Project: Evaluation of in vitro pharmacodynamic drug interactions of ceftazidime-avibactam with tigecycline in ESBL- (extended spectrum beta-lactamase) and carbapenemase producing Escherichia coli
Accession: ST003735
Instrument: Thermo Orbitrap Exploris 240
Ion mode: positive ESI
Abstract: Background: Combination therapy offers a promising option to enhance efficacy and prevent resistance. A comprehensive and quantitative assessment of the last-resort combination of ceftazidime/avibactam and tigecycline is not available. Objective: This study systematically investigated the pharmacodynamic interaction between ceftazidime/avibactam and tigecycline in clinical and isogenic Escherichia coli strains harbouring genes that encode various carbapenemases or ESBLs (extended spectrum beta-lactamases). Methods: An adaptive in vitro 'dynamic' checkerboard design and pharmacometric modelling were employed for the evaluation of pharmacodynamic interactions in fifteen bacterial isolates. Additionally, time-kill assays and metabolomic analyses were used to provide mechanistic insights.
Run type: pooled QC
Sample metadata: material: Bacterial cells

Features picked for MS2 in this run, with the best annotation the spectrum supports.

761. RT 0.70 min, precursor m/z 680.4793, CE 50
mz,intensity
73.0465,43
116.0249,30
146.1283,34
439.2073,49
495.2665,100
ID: The ion is C42H67NO4P+. This ion alone may not settle the call.
Fragment ions: 495.2665: C30H40O4P+

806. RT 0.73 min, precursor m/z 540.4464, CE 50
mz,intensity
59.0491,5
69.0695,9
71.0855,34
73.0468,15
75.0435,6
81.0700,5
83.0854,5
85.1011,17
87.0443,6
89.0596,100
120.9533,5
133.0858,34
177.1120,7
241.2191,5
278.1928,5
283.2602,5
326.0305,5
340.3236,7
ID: Likely formula C28H58O8 ([M+NH4]+, ion C28H62NO8+).
Structure candidates for C28H58O8 [M+NH4]+, most likely first: CCCCCCCCCCCCCCOCCOCCOCCOCCOCCOCCOCCO (0.44); not listed (0.56)
Fragment ions: 87.0443: C4H7O2+; 85.1011: C6H13+; 83.0854: C6H11+; 81.0700: C6H9+; 75.0435: C3H7O2+; 71.0855: C5H11+; 69.0695: C5H9+; 59.0491: C3H7O+

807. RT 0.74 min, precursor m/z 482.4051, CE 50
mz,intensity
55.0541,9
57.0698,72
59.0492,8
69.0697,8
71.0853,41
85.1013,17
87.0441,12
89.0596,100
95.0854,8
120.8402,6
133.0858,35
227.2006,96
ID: Likely formula C25H52O7 ([M+NH4]+, ion C25H56NO7+).
Structure candidates for C25H52O7 [M+NH4]+, most likely first: CCCCCCCCCCCCCOCCOCCOCCOCCOCCOCCO (0.48); CC(C)CCCCCCCCCCOCCOCCOCCOCCOCCOCCO (0.07); not listed (0.45)
Fragment ions: 227.2006: C14H27O2+; 95.0854: C7H11+; 87.0441: C4H7O2+; 85.1013: C6H13+; 71.0853: C5H11+; 69.0697: C5H9+; 59.0492: C3H7O+; 57.0698: C4H9+; 55.0541: C4H7+
